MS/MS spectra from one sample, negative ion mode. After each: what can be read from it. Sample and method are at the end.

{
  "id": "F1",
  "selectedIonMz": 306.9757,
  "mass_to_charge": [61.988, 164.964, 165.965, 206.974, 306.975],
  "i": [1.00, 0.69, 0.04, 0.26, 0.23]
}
No confident match or formula. CE 27.5.

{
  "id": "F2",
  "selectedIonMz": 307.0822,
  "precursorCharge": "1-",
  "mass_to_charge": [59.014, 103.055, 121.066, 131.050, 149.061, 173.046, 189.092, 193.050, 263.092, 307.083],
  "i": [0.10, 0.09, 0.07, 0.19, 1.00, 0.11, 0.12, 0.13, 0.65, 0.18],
  "assignment": ["C2H3O2-", "C8H7-", "C8H9O-", "C9H7O-", "C9H9O2-", "C7H9O5-", "C12H13O2-", "C10H9O4-", "C14H15O5-", "C15H15O7- (precursor)"]
}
C15H15O7-; most likely C15H16O7 as [M-H]-. No structure assigned. CE 27.5.

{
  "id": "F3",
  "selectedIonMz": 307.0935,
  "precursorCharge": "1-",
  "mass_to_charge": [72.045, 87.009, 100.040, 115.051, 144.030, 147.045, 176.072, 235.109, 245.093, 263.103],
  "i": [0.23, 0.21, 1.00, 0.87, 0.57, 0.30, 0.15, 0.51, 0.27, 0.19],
  "assignment": ["C3H6NO-", "C3H3O3-", "C4H6NO2-", "C4H7N2O2-", "C5H6NO4-", "C9H7O2-", "C10H10NO2-", "C12H15N2O3-", "C13H13N2O3-", "C13H15N2O4-"]
}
The ion is C14H15N2O6-. CE 27.5.

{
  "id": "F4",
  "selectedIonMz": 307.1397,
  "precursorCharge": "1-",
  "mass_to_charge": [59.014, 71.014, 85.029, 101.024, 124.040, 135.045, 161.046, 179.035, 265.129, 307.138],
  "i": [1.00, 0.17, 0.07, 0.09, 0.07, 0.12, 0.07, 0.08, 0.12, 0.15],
  "assignment": ["C2H3O2-", "C3H3O2-", "C4H5O2-", "C4H5O3-", "", "C8H7O2-", "C6H9O5-", "", "C11H21O7-", "C13H23O8- (precursor)"]
}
C13H23O8-; most likely C13H24O8 as [M-H]-. No structure assigned. CE 27.5.

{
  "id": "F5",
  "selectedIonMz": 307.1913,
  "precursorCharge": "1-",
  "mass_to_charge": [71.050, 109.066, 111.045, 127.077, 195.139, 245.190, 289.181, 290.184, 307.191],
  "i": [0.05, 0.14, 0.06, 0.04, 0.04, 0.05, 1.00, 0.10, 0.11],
  "assignment": ["C4H7O-", "C7H9O-", "C6H7O2-", "C7H11O2-", "", "", "C18H25O3-", "", "C18H27O4- (precursor)"]
}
The ion is C18H27O4-. CE 27.5.

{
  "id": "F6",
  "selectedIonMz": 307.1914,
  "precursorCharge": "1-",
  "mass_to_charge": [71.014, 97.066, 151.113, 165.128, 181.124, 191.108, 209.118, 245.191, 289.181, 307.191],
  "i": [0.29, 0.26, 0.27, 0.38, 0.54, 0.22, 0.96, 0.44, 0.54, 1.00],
  "assignment": ["C3H3O2-", "C6H9O-", "C10H15O-", "C11H17O-", "C11H17O2-", "C12H15O2-", "C12H17O3-", "C17H25O-", "C18H25O3-", "C18H27O4- (precursor)"]
}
The ion is C18H27O4-. CE 27.5.

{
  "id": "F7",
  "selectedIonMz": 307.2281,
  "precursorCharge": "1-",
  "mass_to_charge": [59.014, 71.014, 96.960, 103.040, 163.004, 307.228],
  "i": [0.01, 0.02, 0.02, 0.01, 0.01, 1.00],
  "assignment": ["C2H3O2-", "C3H3O2-", "", "C4H7O3-", "", "C19H31O3- (precursor)"]
}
The ion is C19H31O3-. CE 27.5.

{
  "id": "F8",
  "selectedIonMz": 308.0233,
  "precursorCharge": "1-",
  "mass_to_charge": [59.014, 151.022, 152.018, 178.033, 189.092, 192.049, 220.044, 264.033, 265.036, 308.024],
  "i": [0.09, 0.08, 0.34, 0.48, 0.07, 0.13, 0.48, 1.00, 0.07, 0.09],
  "assignment": ["C2H3O2-", "C8H7OS-", "C7H6NOS-", "C9H8NOS-", "", "C10H10NOS-", "C11H10NO2S-", "C12H10NO4S-", "", "C13H10NO6S- (precursor)"]
}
C13H10NO6S-; most likely C13H11NO6S as [M-H]-. No structure assigned. CE 27.5.

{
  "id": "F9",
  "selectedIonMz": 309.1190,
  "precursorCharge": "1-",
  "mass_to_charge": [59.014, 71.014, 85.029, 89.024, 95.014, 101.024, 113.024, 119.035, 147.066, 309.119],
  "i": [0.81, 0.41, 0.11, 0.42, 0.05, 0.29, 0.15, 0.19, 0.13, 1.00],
  "assignment": ["C2H3O2-", "C3H3O2-", "C4H5O2-", "C3H5O3-", "C5H3O2-", "C4H5O3-", "C5H5O3-", "C4H7O4-", "C6H11O4-", "C12H21O9- (precursor)"]
}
The ion is C12H21O9-. CE 27.5.

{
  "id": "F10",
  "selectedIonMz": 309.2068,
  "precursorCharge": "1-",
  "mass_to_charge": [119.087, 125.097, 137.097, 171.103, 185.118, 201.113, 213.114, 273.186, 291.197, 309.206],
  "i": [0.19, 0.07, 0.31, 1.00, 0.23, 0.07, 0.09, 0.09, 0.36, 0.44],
  "assignment": ["C9H11-", "C8H13O-", "C9H13O-", "C9H15O3-", "C10H17O3-", "C10H17O4-", "C11H17O4-", "C18H25O2-", "C18H27O3-", "C18H29O4- (precursor)"]
}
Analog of FA 18:2;O3; mass difference -18.0106, -H2O. Ion formula C18H29O4-. The formula is firmer than the structure. CE 27.5.

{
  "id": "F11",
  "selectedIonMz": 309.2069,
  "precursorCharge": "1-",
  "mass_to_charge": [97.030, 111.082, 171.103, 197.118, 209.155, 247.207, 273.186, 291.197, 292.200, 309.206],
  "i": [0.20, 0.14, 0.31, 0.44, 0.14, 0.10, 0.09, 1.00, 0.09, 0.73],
  "assignment": ["C5H5O2-", "C7H11O-", "C9H15O3-", "C11H17O3-", "C13H21O2-", "C17H27O-", "C18H25O2-", "C18H27O3-", "", "C18H29O4- (precursor)"]
}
The ion is C18H29O4-. CE 27.5.

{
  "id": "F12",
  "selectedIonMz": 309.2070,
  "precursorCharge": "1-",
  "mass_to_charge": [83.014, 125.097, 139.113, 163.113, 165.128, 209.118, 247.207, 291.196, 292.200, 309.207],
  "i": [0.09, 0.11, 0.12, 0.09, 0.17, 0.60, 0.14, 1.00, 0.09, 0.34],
  "assignment": ["C4H3O2-", "C8H13O-", "C9H15O-", "C11H15O-", "C11H17O-", "C12H17O3-", "C17H27O-", "C18H27O3-", "", "C18H29O4- (precursor)"]
}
The ion is C18H29O4-. CE 27.5.

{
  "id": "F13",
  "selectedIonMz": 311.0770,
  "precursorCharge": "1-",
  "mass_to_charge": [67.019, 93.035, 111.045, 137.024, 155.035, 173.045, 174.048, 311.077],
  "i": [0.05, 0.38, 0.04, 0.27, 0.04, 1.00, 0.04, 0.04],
  "assignment": ["C4H3O-", "C6H5O-", "C6H7O2-", "C7H5O3-", "C7H7O4-", "C7H9O5-", "", "C14H15O8- (precursor)"]
}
The ion is C14H15O8-. CE 27.5.

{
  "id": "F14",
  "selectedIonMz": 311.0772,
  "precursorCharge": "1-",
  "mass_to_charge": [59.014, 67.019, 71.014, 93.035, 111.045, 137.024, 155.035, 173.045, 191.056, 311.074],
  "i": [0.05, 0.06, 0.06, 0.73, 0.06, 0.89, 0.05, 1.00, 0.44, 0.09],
  "assignment": ["C2H3O2-", "C4H3O-", "C3H3O2-", "C6H5O-", "C6H7O2-", "C7H5O3-", "C7H7O4-", "C7H9O5-", "C7H11O6-", ""]
}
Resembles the [M-H]- spectrum of 4-P-Coumaroylquinic acid (O=C(C=Cc1ccc(O)cc1)OC1C(O)CC(O)(C(=O)O)CC1O, m/z 337.0929); the precursor differs by -C2H2. So [M-H]- of C14H16O8. Probably C2H2 fewer; the site is not known. The link is tentative. CE 27.5.

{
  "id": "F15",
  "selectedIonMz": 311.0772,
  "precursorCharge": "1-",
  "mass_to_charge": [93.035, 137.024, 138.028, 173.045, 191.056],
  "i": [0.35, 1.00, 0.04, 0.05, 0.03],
  "assignment": ["C6H5O-", "C7H5O3-", "", "C7H9O5-", ""]
}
C14H15O8-; most likely C14H16O8 as [M-H]-. No structure assigned. CE 27.5.
Ranked candidates for C14H16O8 [M-H]-: O=C(OC1CC(O)(C(=O)O)CC(O)C1O)c1ccc(O)cc1, p=0.28; O=C(C=Cc1ccco1)OC1(C(=O)O)CC(O)C(O)C(O)C1, p=0.05; something else, p=0.67

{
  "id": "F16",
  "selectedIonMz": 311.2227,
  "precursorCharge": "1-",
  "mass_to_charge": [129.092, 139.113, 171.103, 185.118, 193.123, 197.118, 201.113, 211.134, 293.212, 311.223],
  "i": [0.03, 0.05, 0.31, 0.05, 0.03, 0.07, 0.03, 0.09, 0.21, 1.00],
  "assignment": ["C7H13O2-", "C9H15O-", "C9H15O3-", "C10H17O3-", "C12H17O2-", "C11H17O3-", "C10H17O4-", "C12H19O3-", "C18H29O3-", "C18H31O4- (precursor)"]
}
The ion is C18H31O4-. CE 27.5.

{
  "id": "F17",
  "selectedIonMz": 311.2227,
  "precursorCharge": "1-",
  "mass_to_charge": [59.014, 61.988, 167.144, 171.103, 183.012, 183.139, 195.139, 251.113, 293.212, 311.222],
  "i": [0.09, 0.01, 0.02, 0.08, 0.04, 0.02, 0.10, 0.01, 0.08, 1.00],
  "assignment": ["C2H3O2-", "", "C11H19O-", "C9H15O3-", "", "C11H19O2-", "C12H19O2-", "", "C18H29O3-", "C18H31O4- (precursor)"]
}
The ion is C18H31O4-. Class: Fatty Acyls. CE 27.5.

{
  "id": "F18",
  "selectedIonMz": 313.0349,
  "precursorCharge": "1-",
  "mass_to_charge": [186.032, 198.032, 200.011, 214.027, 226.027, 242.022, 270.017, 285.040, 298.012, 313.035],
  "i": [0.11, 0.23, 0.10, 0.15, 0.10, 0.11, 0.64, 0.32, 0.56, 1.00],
  "assignment": ["C11H6O3-•", "", "", "", "", "", "", "C15H9O6-", "", "C16H9O7- (precursor)"]
}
C16H9O7-; most likely C16H10O7 as [M-H]-. No structure assigned. CE 27.5.

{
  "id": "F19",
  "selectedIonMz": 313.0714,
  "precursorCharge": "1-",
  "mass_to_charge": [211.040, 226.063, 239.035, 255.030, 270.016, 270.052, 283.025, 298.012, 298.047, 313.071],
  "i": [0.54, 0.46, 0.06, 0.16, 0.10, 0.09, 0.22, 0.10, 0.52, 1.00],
  "assignment": ["C13H7O3-", "C14H10O3-•", "", "", "", "", "", "", "", "C17H13O6- (precursor)"]
}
The ion is C17H13O6-. CE 27.5.

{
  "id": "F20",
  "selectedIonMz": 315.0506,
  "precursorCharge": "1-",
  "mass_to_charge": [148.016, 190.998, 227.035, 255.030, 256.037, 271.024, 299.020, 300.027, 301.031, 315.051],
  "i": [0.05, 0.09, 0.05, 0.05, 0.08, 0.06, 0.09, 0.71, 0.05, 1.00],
  "assignment": ["", "", "C13H7O4-", "", "", "", "", "C15H8O7-•", "", "C16H11O7- (precursor)"]
}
Tentative: 3-O-methylquercetin (C16H12O7, [M-H]-), COc1c(-c2ccc(O)c(O)c2)oc2cc(O)cc(O)c2c1=O, or a close isomer. Alternative with the same formula: Isorhamnetin (COc1cc(-c2oc3cc(O)cc(O)c3c(=O)c2O)ccc1O). CE 27.5.
